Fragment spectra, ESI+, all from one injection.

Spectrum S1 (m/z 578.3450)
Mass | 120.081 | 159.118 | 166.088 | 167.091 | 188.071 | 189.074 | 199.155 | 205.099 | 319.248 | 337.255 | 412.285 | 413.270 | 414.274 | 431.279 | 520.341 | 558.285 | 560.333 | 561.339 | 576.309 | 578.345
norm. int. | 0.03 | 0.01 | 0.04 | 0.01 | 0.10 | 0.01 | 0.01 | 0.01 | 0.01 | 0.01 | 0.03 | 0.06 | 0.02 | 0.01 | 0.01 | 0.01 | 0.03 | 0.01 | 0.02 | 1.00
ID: C33H49NO6, [M+Na]+: Phe-CA or an isomer (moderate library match). CC(CCC(=O)NC(Cc1ccccc1)C(=O)O)C1CCC2C3C(O)CC4CC(O)CCC4(C)C3CC(O)C12C. Retention 5.1 min.
Peak formulas, by exact mass: 120.081 C8H10N+; 166.088 C9H12NO2+; 560.333 C33H47NNaO5+ (loss of H2O); 578.345 C33H49NNaO6+ precursor

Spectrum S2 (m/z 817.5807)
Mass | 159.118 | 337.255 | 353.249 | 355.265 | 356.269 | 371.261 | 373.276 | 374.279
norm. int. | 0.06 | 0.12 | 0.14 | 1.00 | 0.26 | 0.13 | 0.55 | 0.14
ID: Best ion formula, uncertain: C48H81O10+. Retention 4.7 min.
Structure candidates for C24H40O5 [2M+H]+, most likely first: cholic acid, CC(CCC(=O)O)C1CCC2C3C(O)CC4CC(O)CCC4(C)C3CC(O)C12C 30%; something else 70%
Peak formulas, by exact mass: 159.118 C12H15+; 337.255 C24H33O+; 353.249 C24H33O2+; 355.265 C24H35O2+; 371.261 C24H35O3+; 373.276 C24H37O3+

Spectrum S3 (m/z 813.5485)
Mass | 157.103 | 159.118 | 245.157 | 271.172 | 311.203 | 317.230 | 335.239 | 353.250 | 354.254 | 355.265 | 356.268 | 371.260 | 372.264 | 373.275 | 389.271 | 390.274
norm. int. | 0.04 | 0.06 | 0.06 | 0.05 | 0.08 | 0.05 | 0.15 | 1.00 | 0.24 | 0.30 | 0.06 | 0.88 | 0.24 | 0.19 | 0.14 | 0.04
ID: Level 3: C24H38O5 | [2M+H]+ | 3-Dehydrocholic acid or isomer | CC(CCC(=O)O)C1CCC2C3C(O)CC4CC(=O)CCC4(C)C3CC(O)C12C Could also be 3-alpha-7-beta-12-keto (CC(CCC(=O)O)C1CCC2C3C(O)CC4CC(O)CCC4(C)C3CC(=O)C12C). Retention 4.7 min.
Peak formulas, by exact mass: 159.118 C12H15+; 245.157 C16H21O2+; 271.172 C18H23O2+; 311.203 C21H27O2+; 317.230 C24H29+; 335.239 C24H31O+; 353.250 C24H33O2+; 371.260 C24H35O3+; 389.271 C24H37O4+

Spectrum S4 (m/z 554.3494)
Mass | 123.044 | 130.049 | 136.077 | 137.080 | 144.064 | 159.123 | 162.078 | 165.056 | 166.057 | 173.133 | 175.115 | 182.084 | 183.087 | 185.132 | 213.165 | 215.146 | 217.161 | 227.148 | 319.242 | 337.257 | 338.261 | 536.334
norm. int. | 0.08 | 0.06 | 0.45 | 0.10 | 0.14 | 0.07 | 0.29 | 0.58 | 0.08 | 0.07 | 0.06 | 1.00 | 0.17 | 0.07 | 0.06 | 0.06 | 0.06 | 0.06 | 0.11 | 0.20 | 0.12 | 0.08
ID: The ion is C33H48NO6+. Retention 4.5 min.
Peak formulas, by exact mass: 123.044 C7H7O2+; 136.077 C8H10NO+; 162.078 C6H12NO4+; 165.056 C9H9O3+; 173.133 C13H17+; 182.084 C9H12NO3+; 185.132 C14H17+; 213.165 C16H21+; 215.146 C15H19O+; 217.161 C15H21O+; 319.242 C24H31+

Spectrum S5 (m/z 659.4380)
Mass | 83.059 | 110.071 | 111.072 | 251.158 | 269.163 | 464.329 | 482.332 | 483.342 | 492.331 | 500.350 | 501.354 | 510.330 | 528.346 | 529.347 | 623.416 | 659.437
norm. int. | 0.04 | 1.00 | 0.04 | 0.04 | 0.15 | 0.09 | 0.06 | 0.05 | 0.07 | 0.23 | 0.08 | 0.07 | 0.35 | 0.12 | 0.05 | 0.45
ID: Ion C36H59N4O7+, likely [M+H]+ of C36H58N4O7; structure open. Retention 4.1 min.
Peak formulas, by exact mass: 110.071 C5H8N3+; 251.158 C17H19N2+; 482.332 C30H44NO4+; 492.331 C28H46NO6+; 500.350 C29H46N3O4+; 510.330 C31H44NO5+; 623.416 C36H55N4O5+ (loss of 2 H2O); 659.437 C36H59N4O7+ precursor

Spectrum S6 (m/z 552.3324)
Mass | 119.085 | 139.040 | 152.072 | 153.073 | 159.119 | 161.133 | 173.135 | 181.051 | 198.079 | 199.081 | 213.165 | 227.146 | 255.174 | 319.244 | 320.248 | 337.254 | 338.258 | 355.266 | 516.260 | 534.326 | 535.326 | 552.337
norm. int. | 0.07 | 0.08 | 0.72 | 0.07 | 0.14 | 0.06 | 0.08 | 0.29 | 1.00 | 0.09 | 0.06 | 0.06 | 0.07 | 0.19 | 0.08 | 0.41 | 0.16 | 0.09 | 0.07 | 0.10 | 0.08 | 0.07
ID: The ion is C33H46NO6+. Likely class: Steroids and steroid derivatives. Retention 4.3 min.
Peak formulas, by exact mass: 119.085 C9H11+; 139.040 C7H7O3+; 152.072 C8H10NO2+; 159.119 C12H15+; 161.133 C12H17+; 173.135 C13H17+; 181.051 C9H9O4+; 198.079 C9H12NO4+; 213.165 C16H21+; 227.146 C16H19O+; 255.174 C18H23O+; 319.244 C24H31+; 337.254 C24H33O+; 355.266 C24H35O2+; 534.326 C33H44NO5+ (loss of H2O); 552.337 C33H46NO6+ precursor

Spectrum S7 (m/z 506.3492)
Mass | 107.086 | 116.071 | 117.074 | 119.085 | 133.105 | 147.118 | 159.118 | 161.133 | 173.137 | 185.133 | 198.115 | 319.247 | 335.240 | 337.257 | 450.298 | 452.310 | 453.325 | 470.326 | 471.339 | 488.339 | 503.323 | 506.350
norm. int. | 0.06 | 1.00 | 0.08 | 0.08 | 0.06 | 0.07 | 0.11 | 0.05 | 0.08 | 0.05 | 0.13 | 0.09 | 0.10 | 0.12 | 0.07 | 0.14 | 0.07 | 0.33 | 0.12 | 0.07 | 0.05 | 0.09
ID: C29H47NO6, [M+H]+: Pro-gMCA or an isomer (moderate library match). CC(CCC(=O)N1CCCC1C(=O)O)C1CCC2C3C(O)C(O)C4CC(O)CCC4(C)C3CCC12C. Retention 4.6 min.
Peak formulas, by exact mass: 116.071 C5H10NO2+; 119.085 C9H11+; 147.118 C11H15+; 159.118 C12H15+; 161.133 C12H17+; 185.133 C14H17+; 198.115 C10H16NO3+; 319.247 C17H35O5+; 337.257 C17H37O6+; 453.325 C26H45O6+ (loss of C3H3N); 470.326 C29H44NO4+ (loss of 2 H2O); 488.339 C29H46NO5+ (loss of H2O); 506.350 C29H48NO6+ precursor

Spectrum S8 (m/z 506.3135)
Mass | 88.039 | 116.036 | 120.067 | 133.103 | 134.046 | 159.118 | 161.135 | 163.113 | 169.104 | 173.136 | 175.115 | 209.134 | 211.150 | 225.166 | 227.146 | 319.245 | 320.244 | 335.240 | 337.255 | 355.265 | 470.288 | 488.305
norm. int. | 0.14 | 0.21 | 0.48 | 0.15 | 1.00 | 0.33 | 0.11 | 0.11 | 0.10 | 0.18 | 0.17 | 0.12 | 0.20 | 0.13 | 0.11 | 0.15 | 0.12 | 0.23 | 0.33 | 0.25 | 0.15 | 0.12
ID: The ion is C28H44NO7+. Retention 4.0 min.
Structure candidates for C28H43NO7 [M+H]+, most likely first: 7-oxoasparaginolithocholic acid, CC(CCC(=O)NC(CC(=O)O)C(=O)O)C1CCC2C3C(=O)CC4CC(O)CCC4(C)C3CCC12C 20%; CC(CCC(=O)NC(CC(=O)O)C(=O)O)C1CCC2C3CCC4CC(=O)CCC4(C)C3CC(O)C12C (in silico) 3%; something else 77%
Peak formulas, by exact mass: 88.039 C3H6NO2+; 116.036 C4H6NO3+; 120.067 C4H10NO3+; 133.103 C10H13+; 134.046 C4H8NO4+; 159.118 C12H15+; 161.135 C12H17+; 163.113 C11H15O+; 169.104 C13H13+; 175.115 C12H15O+; 209.134 C16H17+; 211.150 C16H19+; 225.166 C17H21+; 227.146 C16H19O+; 320.244 C16H34NO5+; 337.255 C24H33O+; 355.265 C24H35O2+; 488.305 C28H42NO6+ (loss of H2O)

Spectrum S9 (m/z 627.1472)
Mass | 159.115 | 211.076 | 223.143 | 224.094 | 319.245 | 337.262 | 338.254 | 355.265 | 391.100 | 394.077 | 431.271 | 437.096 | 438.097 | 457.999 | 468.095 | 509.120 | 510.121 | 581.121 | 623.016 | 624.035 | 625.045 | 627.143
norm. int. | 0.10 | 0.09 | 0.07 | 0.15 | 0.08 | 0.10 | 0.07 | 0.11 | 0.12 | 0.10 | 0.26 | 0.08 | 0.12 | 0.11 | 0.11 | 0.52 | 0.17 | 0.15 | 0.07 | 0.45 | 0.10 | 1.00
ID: Unknown. Retention 4.9 min.

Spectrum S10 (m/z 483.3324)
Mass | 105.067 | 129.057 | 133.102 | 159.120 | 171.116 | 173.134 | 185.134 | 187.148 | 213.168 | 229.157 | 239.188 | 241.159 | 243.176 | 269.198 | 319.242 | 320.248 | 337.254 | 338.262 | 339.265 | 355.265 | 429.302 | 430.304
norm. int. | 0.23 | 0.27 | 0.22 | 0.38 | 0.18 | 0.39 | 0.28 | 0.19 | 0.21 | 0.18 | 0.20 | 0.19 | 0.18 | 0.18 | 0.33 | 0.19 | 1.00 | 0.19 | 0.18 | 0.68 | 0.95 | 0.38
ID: The ion is C27H47O7+. Likely class: Steroids and steroid derivatives. Retention 4.5 min.
Structure candidates for C27H46O7 [M+H]+, most likely first: CC(CCC(=O)OCC(O)CO)C1CCC2C3C(O)CC4CC(O)CCC4(C)C3CC(O)C12C (in silico) 9%; CC(CCC(=O)OCC(O)CO)C1CCC2C3C(O)C(O)C4CC(O)CCC4(C)C3CCC12C (in silico) 4%; something else 87%
Peak formulas, by exact mass: 129.057 C6H9O3+; 133.102 C10H13+; 171.116 C13H15+; 173.134 C13H17+; 185.134 C14H17+; 187.148 C14H19+; 213.168 C16H21+; 241.159 C17H21O+; 243.176 C17H23O+; 319.242 C24H31+; 337.254 C24H33O+; 355.265 C24H35O2+; 429.302 C27H41O4+ (loss of 3 H2O)

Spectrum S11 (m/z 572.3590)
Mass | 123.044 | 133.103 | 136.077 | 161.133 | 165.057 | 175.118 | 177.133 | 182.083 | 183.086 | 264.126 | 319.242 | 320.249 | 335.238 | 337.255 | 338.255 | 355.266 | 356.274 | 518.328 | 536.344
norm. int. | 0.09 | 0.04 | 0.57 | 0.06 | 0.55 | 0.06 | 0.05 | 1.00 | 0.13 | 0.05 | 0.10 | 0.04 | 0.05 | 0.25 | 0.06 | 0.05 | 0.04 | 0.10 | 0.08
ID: [M+H]+ of C33H49NO7: Tyr-CA, CC(CCC(=O)NC(Cc1ccc(O)cc1)C(=O)O)C1CCC2C3C(O)CC4CC(O)CCC4(C)C3CC(O)C12C, or an isomer much like it. Retention 4.4 min.
Structure candidates for C33H49NO7 [M+H]+, most likely first: Tyr-CA, CC(CCC(=O)NC(Cc1ccc(O)cc1)C(=O)O)C1CCC2C3C(O)CC4CC(O)CCC4(C)C3CC(O)C12C 39%; CC(CCC(=O)NC(Cc1ccc(O)cc1)C(=O)O)C1C(O)CC2C3C(O)CC4CC(O)CCC4(C)C3CCC21C (in silico) 3%; something else 58%
Peak formulas, by exact mass: 123.044 C7H7O2+; 133.103 C10H13+; 136.077 C8H10NO+; 161.133 C12H17+; 165.057 C9H9O3+; 182.083 C9H12NO3+; 264.126 C14H18NO4+; 319.242 C24H31+; 320.249 C16H34NO5+; 335.238 C24H31O+; 337.255 C24H33O+; 338.255 C16H36NO6+; 355.266 C24H35O2+; 518.328 C33H44NO4+ (loss of 3 H2O); 536.344 C33H46NO5+ (loss of 2 H2O)

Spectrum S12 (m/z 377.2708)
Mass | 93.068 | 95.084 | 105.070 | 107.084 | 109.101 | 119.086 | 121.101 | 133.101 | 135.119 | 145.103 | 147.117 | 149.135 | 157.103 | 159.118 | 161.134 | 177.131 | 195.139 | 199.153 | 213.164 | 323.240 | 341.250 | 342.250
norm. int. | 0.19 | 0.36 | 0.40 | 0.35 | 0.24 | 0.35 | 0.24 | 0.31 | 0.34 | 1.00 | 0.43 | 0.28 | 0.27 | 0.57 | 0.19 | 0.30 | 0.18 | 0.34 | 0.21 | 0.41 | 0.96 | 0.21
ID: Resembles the [M+H-H2O]+ spectrum of Muricholic acid (CC(CCC(=O)O)C1CCC2C3C(O)C(O)C4CC(O)CCC4(C)C3CCC12C, m/z 391.2843); the precursor differs by -CH2. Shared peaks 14, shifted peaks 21. That gives C23H37O4+. The formula is firmer than the structure. Retention 4.4 min.
Peak formulas, by exact mass: 105.070 C8H9+; 109.101 C8H13+; 119.086 C9H11+; 121.101 C9H13+; 133.101 C10H13+; 135.119 C10H15+; 145.103 C11H13+; 147.117 C11H15+; 149.135 C11H17+; 157.103 C12H13+; 159.118 C12H15+; 161.134 C12H17+; 177.131 C12H17O+; 195.139 C12H19O2+; 213.164 C16H21+; 323.240 C23H31O+ (loss of 3 H2O); 341.250 C23H33O2+ (loss of 2 H2O)

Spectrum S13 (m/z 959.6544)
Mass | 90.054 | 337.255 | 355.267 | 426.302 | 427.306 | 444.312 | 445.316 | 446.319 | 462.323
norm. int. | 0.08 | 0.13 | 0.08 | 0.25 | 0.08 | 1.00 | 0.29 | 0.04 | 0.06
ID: The ion is C54H91N2O12+. Retention 4.3 min.
Structure candidates for C27H45NO6 [2M+H]+, most likely first: Cholylsarcosine, CC(CCC(=O)N(C)CC(=O)O)C1CCC2C3C(O)CC4CC(O)CCC4(C)C3CC(O)C12C 13%; COC1CC2CC(O)CCC2(C)C2CC(O)C3(C)C(C(C)CCC(=O)NCC(=O)O)CCC3C12 13%; COC1CCC2(C)C(C1)CC(O)C1C2CC(O)C2(C)C(C(C)CCC(=O)NCC(=O)O)CCC12 10%; COC(=O)CNC(=O)CCC(C)C1CCC2C3C(O)CC4CC(O)CCC4(C)C3CC(O)C12C (in silico) 9%; Ala-CA, CC(NC(=O)CCC(C)C1CCC2C3C(O)CC4CC(O)CCC4(C)C3CC(O)C12C)C(=O)O 6%; something else 49%
Peak formulas, by exact mass: 355.267 C24H35O2+; 426.302 C27H40NO3+; 444.312 C27H42NO4+

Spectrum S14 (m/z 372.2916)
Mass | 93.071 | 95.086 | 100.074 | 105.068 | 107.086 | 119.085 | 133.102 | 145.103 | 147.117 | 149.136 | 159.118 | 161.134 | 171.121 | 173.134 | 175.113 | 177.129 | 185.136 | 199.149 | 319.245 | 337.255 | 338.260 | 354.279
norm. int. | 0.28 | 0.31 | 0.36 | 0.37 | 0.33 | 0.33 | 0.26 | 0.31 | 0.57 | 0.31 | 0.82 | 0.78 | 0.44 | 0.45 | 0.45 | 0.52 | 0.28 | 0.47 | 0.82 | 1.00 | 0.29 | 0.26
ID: Best ion formula, uncertain: C24H38NO2+. Retention 4.2 min.
Peak formulas, by exact mass: 93.071 C7H9+; 95.086 C7H11+; 107.086 C8H11+; 119.085 C9H11+; 133.102 C10H13+; 145.103 C11H13+; 147.117 C11H15+; 159.118 C12H15+; 161.134 C12H17+; 173.134 C13H17+; 175.113 C12H15O+; 177.129 C12H17O+; 185.136 C14H17+; 199.149 C15H19+; 319.245 C24H31+ (loss of 2 H2O + NH3); 337.255 C24H33O+ (loss of H2O + NH3); 354.279 C24H36NO+ (loss of H2O)

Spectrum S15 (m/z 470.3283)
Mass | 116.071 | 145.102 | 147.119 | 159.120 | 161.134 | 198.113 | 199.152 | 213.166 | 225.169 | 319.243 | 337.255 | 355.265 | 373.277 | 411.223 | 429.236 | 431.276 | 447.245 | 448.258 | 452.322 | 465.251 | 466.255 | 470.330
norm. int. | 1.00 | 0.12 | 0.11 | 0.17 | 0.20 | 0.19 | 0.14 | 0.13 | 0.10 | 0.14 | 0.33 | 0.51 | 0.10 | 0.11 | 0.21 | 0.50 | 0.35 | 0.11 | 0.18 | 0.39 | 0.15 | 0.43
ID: Ion C29H44NO4+, likely [M+H]+ of C29H43NO4; structure open. Retention 4.7 min.
Peak formulas, by exact mass: 116.071 C5H10NO2+; 145.102 C11H13+; 147.119 C11H15+; 161.134 C12H17+; 198.113 C10H16NO3+; 199.152 C15H19+; 213.166 C16H21+; 319.243 C24H31+; 337.255 C24H33O+; 355.265 C24H35O2+; 373.277 C24H37O3+ (loss of C5H7NO); 452.322 C29H42NO3+ (loss of H2O); 470.330 C29H44NO4+ precursor

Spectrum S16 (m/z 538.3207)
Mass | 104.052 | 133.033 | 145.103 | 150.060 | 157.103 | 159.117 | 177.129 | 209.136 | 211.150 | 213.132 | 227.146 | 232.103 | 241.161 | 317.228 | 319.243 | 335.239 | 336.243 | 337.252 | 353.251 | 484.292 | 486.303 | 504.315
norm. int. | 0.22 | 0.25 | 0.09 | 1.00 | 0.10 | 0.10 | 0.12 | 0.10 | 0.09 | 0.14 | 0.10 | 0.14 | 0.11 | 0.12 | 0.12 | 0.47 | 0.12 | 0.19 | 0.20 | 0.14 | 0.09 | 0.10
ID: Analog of Met-bMCA (CSCCC(NC(=O)CCC(C)C1CCC2C3C(O)C(O)C4CC(O)CCC4(C)C3CCC12C)C(=O)O); mass difference -2.0157, -H2. 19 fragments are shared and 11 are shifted. That gives C29H47NO6S ([M+H]+). The link is tentative. Retention 4.7 min.
Peak formulas, by exact mass: 104.052 C4H10NS+; 133.033 C5H9O2S+; 145.103 C11H13+; 150.060 C5H12NO2S+; 157.103 C12H13+; 159.117 C12H15+; 177.129 C12H17O+; 211.150 C16H19+; 241.161 C17H21O+; 335.239 C21H35OS+; 337.252 C24H33O+; 484.292 C29H42NO3S+ (loss of 3 H2O)

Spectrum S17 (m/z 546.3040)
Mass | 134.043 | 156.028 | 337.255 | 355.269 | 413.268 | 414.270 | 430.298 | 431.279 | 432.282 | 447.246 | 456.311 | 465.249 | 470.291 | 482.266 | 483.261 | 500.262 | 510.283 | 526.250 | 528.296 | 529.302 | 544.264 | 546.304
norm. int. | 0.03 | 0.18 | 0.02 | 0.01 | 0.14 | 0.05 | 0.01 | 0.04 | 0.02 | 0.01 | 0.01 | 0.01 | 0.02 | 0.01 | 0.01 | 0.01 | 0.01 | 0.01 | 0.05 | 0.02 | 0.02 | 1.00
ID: The ion is C28H45NNaO8+. Retention 4.0 min.
Peak formulas, by exact mass: 156.028 C4H7NNaO4+; 355.269 C24H35O2+; 447.246 C25H35O7+ (loss of C3H10NNaO); 500.262 C26H39NNaO7+ (loss of C2H6O); 528.296 C28H43NNaO7+ (loss of H2O); 546.304 C28H45NNaO8+ precursor

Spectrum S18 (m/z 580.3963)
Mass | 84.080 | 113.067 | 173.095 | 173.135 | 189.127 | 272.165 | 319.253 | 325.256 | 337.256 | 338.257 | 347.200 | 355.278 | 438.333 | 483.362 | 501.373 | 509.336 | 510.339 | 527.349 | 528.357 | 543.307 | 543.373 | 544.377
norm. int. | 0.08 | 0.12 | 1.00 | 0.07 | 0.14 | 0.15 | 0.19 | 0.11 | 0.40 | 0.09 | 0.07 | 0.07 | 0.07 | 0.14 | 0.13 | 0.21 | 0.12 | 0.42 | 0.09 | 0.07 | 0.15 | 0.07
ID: The ion is C31H54N3O7+. Retention 4.2 min.
Peak formulas, by exact mass: 84.080 C5H10N+; 173.095 C7H13N2O3+; 173.135 C13H17+; 319.253 C17H35O5+; 325.256 C23H33O+; 347.200 C19H27N2O4+; 355.278 C23H35N2O+; 483.362 C30H47N2O3+ (loss of CH7NO4); 501.373 C30H49N2O4+ (loss of CH5NO3); 509.336 C31H45N2O4+ (loss of H9NO3); 510.339 C30H44N3O4+ (loss of CH10O3); 527.349 C31H47N2O5+ (loss of 2 H2O + NH3)

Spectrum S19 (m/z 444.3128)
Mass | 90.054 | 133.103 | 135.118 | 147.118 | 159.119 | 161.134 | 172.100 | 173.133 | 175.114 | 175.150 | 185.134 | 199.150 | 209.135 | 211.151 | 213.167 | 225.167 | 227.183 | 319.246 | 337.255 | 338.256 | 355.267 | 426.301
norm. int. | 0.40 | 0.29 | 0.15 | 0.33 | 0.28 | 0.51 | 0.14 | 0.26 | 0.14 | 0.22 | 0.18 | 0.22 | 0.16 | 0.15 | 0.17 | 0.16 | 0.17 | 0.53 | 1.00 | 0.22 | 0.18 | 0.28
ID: The ion is C27H42NO4+. May be an in-source fragment of S13. Retention 4.3 min.
Peak formulas, by exact mass: 133.103 C10H13+; 135.118 C10H15+; 147.118 C11H15+; 159.119 C12H15+; 161.134 C12H17+; 173.133 C13H17+; 175.114 C12H15O+; 175.150 C13H19+; 185.134 C14H17+; 199.150 C15H19+; 209.135 C16H17+; 211.151 C16H19+; 213.167 C16H21+; 225.167 C17H21+; 227.183 C17H23+; 319.246 C24H31+; 337.255 C24H33O+; 355.267 C24H35O2+ (loss of C3H7NO2); 426.301 C27H40NO3+ (loss of H2O)

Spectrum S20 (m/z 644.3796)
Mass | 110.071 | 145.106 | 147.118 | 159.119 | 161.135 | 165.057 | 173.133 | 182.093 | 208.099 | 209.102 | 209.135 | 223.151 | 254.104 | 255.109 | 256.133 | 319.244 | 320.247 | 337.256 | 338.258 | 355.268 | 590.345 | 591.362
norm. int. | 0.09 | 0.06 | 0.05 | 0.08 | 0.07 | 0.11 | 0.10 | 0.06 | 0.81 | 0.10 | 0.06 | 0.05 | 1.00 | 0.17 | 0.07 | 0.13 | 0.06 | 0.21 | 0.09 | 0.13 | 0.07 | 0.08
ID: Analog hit: LDOPA-gMCA | CC(CCC(=O)NC(Cc1ccc(O)c(O)c1)C(=O)O)C1CCC2C3C(O)C(O)C4CC(O)CCC4(C)C3CCC12C | [M+H]+ | delta +56.0262 | +C3H4O. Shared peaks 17, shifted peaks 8. So [M+H]+ of C36H53NO9. The link is tentative. Retention 5.3 min.
Peak formulas, by exact mass: 147.118 C11H15+; 159.119 C12H15+; 161.135 C12H17+; 173.133 C13H17+; 208.099 C11H14NO3+; 209.135 C16H17+; 223.151 C17H19+; 254.104 C12H16NO5+; 319.244 C24H31+; 337.256 C24H33O+; 355.268 C24H35O2+; 590.345 C36H48NO6+ (loss of 3 H2O)

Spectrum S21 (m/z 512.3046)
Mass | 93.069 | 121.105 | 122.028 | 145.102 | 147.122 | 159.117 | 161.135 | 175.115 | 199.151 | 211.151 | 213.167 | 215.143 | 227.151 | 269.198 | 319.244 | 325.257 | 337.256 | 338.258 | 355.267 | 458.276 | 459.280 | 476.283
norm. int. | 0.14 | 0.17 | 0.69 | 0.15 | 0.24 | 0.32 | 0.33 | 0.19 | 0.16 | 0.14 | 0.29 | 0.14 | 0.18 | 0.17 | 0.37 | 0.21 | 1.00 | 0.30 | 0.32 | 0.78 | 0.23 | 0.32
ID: Ion C27H46NO6S+, likely [M+H]+ of C27H45NO6S; structure open. Likely class: Steroids and steroid derivatives. Retention 4.5 min.
Peak formulas, by exact mass: 93.069 C7H9+; 122.028 C3H8NO2S+; 145.102 C11H13+; 147.122 C8H19S+; 159.117 C12H15+; 161.135 C12H17+; 215.143 C15H19O+; 227.151 C13H23OS+; 269.198 C16H29OS+; 319.244 C24H31+; 458.276 C27H40NO3S+ (loss of 3 H2O); 476.283 C27H42NO4S+ (loss of 2 H2O)

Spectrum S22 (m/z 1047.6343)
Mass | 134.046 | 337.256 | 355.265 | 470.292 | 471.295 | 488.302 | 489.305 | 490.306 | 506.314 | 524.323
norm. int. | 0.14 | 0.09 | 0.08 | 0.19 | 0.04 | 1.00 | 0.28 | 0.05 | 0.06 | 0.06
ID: The ion is C56H91N2O16+. Likely class: Steroids and steroid derivatives. Retention 4.0 min.
Structure candidates for C28H45NO8 [2M+H]+, most likely first: Asp-CA, CC(CCC(=O)NC(CC(=O)O)C(=O)O)C1CCC2C3C(O)CC4CC(O)CCC4(C)C3CC(O)C12C 30%; Asp-bMCA, CC(CCC(=O)NC(CC(=O)O)C(=O)O)C1CCC2C3C(O)C(O)C4CC(O)CCC4(C)C3CCC12C (in silico) 3%; something else 67%
Peak formulas, by exact mass: 134.046 C4H8NO4+; 337.256 C24H33O+

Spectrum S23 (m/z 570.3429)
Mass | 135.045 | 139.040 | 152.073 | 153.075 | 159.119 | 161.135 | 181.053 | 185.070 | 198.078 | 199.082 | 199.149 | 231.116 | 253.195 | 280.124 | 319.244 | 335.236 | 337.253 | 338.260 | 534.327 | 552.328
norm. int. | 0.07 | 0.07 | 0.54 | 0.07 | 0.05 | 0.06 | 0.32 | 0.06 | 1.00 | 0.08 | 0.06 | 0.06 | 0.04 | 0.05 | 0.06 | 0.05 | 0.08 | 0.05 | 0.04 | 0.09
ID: The ion is C33H48NO7+. Retention 4.3 min.
Peak formulas, by exact mass: 135.045 C8H7O2+; 139.040 C7H7O3+; 152.073 C8H10NO2+; 159.119 C12H15+; 161.135 C12H17+; 181.053 C9H9O4+; 198.078 C9H12NO4+; 199.149 C15H19+; 231.116 C18H15+; 253.195 C19H25+; 319.244 C24H31+; 335.236 C24H31O+; 337.253 C24H33O+; 338.260 C16H36NO6+; 534.327 C33H44NO5+ (loss of 2 H2O)

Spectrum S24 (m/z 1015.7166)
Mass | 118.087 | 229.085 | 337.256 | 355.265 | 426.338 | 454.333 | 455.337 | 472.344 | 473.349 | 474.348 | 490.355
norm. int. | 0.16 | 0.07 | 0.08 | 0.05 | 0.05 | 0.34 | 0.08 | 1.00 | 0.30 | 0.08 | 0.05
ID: The ion is C58H99N2O12+. Retention 4.8 min.
Structure candidates for C29H49NO6 [2M+H]+, most likely first: Val-gMCA, CC(C)C(NC(=O)CCC(C)C1CCC2C3C(O)C(O)C4CC(O)CCC4(C)C3CCC12C)C(=O)O (in silico) 11%; something else 89%
Peak formulas, by exact mass: 118.087 C5H12NO2+; 337.256 C24H33O+; 426.338 C28H44NO2+; 454.333 C29H44NO3+; 472.344 C29H46NO4+

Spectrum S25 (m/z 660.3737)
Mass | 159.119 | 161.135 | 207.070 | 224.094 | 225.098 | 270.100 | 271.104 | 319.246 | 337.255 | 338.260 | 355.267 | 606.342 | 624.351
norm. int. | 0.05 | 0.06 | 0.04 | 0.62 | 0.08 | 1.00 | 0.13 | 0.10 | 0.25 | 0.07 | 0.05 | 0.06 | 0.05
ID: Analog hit: Val-gMCA | CC(C)C(NC(=O)CCC(C)C1CCC2C3C(O)C(O)C4CC(O)CCC4(C)C3CCC12C)C(=O)O | [M+H]+ | delta +152.0110 | +C7H4O4. 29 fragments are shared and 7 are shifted. Likely C36H53NO10, observed as [M+H]+. The link is tentative. Retention 5.0 min.
Peak formulas, by exact mass: 159.119 C12H15+; 161.135 C12H17+; 270.100 C12H16NO6+; 319.246 C24H31+; 337.255 C24H33O+; 355.267 C24H35O2+; 606.342 C36H48NO7+ (loss of 3 H2O); 624.351 C36H50NO8+ (loss of 2 H2O)

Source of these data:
MS platform: maXis
Study design: Synthetic mixtures of conjugated bile acids were made by coupling bile acids with amino acids and analysed by LC-MS/MS to build reference spectra. These standards support reverse metabolomics searches of public data. There are no biological groups to compare.
Run details: method: maXis Q-ToF LC-MS/MS; material: synthetic conjugated bile acid mixture (bile acids CA, CDCA, DCA, HDCA, UDCA, muricholic acids with amino acids); run type: standard
Title: Synthetic Conjugated Bile Acid Mixtures qtof
MassIVE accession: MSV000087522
